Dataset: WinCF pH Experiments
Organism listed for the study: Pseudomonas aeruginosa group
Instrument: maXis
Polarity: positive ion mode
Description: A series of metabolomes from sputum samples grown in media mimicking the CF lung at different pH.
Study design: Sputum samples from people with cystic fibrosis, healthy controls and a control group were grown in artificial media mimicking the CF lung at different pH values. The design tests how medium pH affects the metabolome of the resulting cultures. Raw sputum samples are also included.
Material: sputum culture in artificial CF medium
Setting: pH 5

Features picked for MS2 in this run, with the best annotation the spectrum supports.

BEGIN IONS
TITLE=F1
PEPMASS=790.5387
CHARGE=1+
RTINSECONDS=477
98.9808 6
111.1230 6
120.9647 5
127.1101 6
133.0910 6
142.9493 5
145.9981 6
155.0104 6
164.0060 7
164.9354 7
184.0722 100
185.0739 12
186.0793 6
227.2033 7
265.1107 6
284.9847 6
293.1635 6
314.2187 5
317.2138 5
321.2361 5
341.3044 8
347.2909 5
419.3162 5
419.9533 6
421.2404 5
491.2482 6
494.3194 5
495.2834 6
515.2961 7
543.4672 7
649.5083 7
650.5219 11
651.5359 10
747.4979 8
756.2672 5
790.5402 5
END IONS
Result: Tentative composition C45H77NO8P+. Class: Glycerophospholipids.
Peak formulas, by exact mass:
  790.5402 C45H77NO8P+ precursor
  747.4979 C43H72O8P+ loss of C2H5N
  651.5359 C43H71O4+
  419.3162 C26H43O4+
  341.3044 C21H41O3+
  155.0104 C3H8O5P+

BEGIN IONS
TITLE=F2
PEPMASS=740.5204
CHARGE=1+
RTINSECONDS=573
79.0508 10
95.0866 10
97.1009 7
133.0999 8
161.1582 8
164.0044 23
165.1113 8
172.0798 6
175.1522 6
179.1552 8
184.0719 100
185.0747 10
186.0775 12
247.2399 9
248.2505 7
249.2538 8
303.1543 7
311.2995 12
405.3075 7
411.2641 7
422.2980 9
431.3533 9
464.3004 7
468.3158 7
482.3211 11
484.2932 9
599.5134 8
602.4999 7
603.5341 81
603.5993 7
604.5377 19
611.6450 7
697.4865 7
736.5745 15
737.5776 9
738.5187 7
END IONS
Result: Tentative composition C41H75NO8P+. Class: Glycerophospholipids.
Peak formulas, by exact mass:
  603.5341 C39H71O4+
  599.5134 C36H72O4P+
  482.3211 C23H49NO7P+
  431.3533 C28H47O3+
  411.2641 C23H40O4P+
  165.1113 C7H17O4+
  97.1009 C7H13+

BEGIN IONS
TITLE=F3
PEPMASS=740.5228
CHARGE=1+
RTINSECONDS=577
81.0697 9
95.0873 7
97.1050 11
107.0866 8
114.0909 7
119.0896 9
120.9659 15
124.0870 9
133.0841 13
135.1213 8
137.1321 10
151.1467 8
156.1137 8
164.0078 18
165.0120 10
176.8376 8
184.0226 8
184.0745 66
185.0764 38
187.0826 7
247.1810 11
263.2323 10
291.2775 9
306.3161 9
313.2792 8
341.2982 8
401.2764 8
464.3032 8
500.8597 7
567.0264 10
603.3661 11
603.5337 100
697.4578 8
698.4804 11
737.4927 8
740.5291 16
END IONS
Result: Tentative composition C41H75NO8P+. Class: Glycerophospholipids.
Peak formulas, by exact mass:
  740.5291 C41H75NO8P+ precursor
  603.5337 C39H71O4+
  306.3161 C21H40N+
  184.0226 C7H6NO5+
  137.1321 C10H17+
  114.0909 C6H12NO+
  81.0697 C6H9+

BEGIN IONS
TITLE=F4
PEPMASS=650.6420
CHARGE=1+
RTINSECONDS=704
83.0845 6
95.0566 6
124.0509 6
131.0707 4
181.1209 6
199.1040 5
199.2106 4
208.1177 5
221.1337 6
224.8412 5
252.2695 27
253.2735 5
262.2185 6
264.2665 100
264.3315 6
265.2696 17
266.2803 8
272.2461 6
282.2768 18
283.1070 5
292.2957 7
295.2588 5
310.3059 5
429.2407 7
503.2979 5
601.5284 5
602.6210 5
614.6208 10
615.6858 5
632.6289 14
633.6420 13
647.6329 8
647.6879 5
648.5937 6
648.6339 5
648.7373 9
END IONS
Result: ceramide; Cer 18:1;O2/24:0; C42H83NO3; [M+H]+.
Peak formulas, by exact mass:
  614.6208 C42H80NO+ loss of 2 H2O
  602.6210 C41H80NO+ loss of CH4O2
  264.2665 C18H34N+
  252.2695 C17H34N+
  131.0707 C6H11O3+
  83.0845 C6H11+

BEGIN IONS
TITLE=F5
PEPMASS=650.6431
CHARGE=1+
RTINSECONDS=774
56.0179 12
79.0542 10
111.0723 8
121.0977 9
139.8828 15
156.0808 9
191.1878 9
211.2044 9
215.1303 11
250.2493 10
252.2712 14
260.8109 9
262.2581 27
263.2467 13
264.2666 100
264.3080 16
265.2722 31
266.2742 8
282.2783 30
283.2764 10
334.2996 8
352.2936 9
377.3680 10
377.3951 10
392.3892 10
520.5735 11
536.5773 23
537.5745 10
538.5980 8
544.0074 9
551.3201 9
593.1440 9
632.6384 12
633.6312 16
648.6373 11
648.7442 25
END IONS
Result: Level 3: Cer 18:1;O2/24:0 | C42H83NO3 | [M+H]+.
Peak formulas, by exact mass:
  536.5773 C36H74NO+
  392.3892 C26H50NO+
  282.2783 C18H36NO+
  264.2666 C18H34N+
  211.2044 C14H27O+
  79.0542 C6H7+

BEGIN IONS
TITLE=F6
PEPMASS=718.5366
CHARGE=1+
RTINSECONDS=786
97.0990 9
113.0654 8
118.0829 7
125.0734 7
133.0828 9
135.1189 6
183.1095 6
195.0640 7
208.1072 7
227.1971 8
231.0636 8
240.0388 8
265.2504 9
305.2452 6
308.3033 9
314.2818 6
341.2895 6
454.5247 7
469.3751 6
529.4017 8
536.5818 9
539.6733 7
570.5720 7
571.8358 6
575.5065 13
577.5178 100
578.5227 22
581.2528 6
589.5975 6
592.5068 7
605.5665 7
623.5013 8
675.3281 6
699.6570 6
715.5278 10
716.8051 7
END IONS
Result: Level 3: PE 34:1 | C39H76NO8P | [M+H]+.
Peak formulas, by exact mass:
  623.5013 C34H72O7P+ loss of C5H5NO
  592.5068 C33H71NO5P+
  577.5178 C37H69O4+
  575.5065 C37H67O4+
  529.4017 C30H58O5P+
  305.2452 C20H33O2+
  195.0640 C10H11O4+
